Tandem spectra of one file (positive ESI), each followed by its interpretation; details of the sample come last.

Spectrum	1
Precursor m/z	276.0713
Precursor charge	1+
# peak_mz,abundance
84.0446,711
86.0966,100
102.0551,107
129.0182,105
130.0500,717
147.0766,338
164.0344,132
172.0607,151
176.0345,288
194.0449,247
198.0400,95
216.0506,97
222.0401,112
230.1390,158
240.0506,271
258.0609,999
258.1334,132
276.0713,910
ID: Best ion formula, uncertain: C10H14NO8+. RT = 100 s.
Annotated peaks: m/z 84.0446 C4H6NO+; m/z 102.0551 C4H8NO2+; m/z 129.0182 C5H5O4+; m/z 130.0500 C5H8NO3+; m/z 164.0344 C8H6NO3+; m/z 172.0607 C7H10NO4+; m/z 176.0345 C9H6NO3+; m/z 194.0449 C9H8NO4+ loss of CH6O4; m/z 198.0400 C8H8NO5+ loss of C2H6O3; m/z 216.0506 C8H10NO6+ loss of C2H4O2; m/z 222.0401 C10H8NO5+ loss of 3 H2O; m/z 240.0506 C10H10NO6+ loss of 2 H2O; m/z 258.0609 C10H12NO7+ loss of H2O; m/z 276.0713 C10H14NO8+ precursor

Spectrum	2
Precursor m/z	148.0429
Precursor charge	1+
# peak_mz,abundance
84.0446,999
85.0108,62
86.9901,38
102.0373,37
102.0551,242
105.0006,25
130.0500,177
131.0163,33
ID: Ion formula C5H10NO2S+; adduct and structure open. RT = 101 s.
Annotated peaks: m/z 84.0446 C4H6NO+ loss of CH4OS; m/z 85.0108 C4H5S+ loss of CH5NO2; m/z 102.0551 C4H8NO2+ loss of CH2S

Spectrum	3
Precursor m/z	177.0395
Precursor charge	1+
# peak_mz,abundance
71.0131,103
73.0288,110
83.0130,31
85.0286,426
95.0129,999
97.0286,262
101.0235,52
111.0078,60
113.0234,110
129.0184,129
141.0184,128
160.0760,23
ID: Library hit: Ascorbic acid; C6H8O6; [M+H]+; C1(=O)OC(C(O)CO)C(O)=C1O. The isomer OCC(O)c1oc(O)c(O)c1O fits about as well. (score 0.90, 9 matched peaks). RT = 101 s.
Annotated peaks: m/z 71.0131 C3H3O2+; m/z 73.0288 C3H5O2+; m/z 83.0130 C4H3O2+ loss of C2H6O4; m/z 85.0286 C4H5O2+ loss of C2H4O4; m/z 95.0129 C5H3O2+ loss of CH6O4; m/z 97.0286 C5H5O2+ loss of CH4O4; m/z 101.0235 C4H5O3+ loss of C2H4O3; m/z 111.0078 C5H3O3+ loss of CH6O3; m/z 113.0234 C5H5O3+ loss of CH2O2 + H2O; m/z 129.0184 C5H5O4+ loss of CH4O2; m/z 141.0184 C6H5O4+ loss of 2 H2O

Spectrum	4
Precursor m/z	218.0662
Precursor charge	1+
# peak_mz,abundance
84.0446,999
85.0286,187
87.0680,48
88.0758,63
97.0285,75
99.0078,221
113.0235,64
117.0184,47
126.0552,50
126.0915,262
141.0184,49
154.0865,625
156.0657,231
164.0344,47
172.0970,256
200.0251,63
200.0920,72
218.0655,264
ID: C8H12NO6+; most likely C8H11NO6 as [M+H]+. No structure assigned. RT = 101 s.
Candidates for C8H11NO6 [M+H]+, with the chance of each: C#CNC1OC(C(=O)O)C(O)C(O)C1O (in silico), p=12%; CC1=NC2C(O1)OC(C(=O)O)C(O)C2O, p=8%; something else, p=80%
Annotated peaks: m/z 84.0446 C4H6NO+; m/z 85.0286 C4H5O2+; m/z 88.0758 C4H10NO+; m/z 97.0285 C5H5O2+; m/z 99.0078 C4H3O3+; m/z 113.0235 C5H5O3+; m/z 117.0184 C4H5O4+; m/z 126.0552 C6H8NO2+ loss of C2H4O4; m/z 141.0184 C6H5O4+ loss of C2H7NO2; m/z 156.0657 C7H10NO3+ loss of CH2O3; m/z 164.0344 C8H6NO3+ loss of 3 H2O; m/z 218.0655 C8H12NO6+ precursor

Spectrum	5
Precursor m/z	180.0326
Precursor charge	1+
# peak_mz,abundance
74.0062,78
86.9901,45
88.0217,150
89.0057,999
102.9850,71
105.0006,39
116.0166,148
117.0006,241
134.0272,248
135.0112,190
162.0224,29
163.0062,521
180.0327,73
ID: Neutral formula C5H9NO4S ([M+H]+); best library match S-carboxymethyl-l-cysteine, SMILES NC(CSCC(=O)O)C(=O)O. RT = 103 s.
Annotated peaks: m/z 74.0062 C2H4NS+; m/z 86.9901 C3H3OS+ loss of C2H7NO3; m/z 88.0217 C3H6NS+ loss of C2H4O4; m/z 89.0057 C3H5OS+ loss of C2H5NO3; m/z 102.9850 C3H3O2S+ loss of C2H7NO2; m/z 105.0006 C3H5O2S+ loss of C2H5NO2; m/z 116.0166 C4H6NOS+ loss of CH2O2 + H2O; m/z 117.0006 C4H5O2S+ loss of CH5NO2; m/z 134.0272 C4H8NO2S+ loss of CH2O2; m/z 135.0112 C4H7O3S+ loss of CH3NO; m/z 162.0224 C5H8NO3S+ loss of H2O; m/z 163.0062 C5H7O4S+ loss of NH3; m/z 180.0327 C5H10NO4S+ precursor

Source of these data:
Study organism: Solanum lycopersicum
Instrument: Q Exactive
Sample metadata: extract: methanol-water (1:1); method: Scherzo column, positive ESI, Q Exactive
Data set: Tomato Endophyte Positive Mode
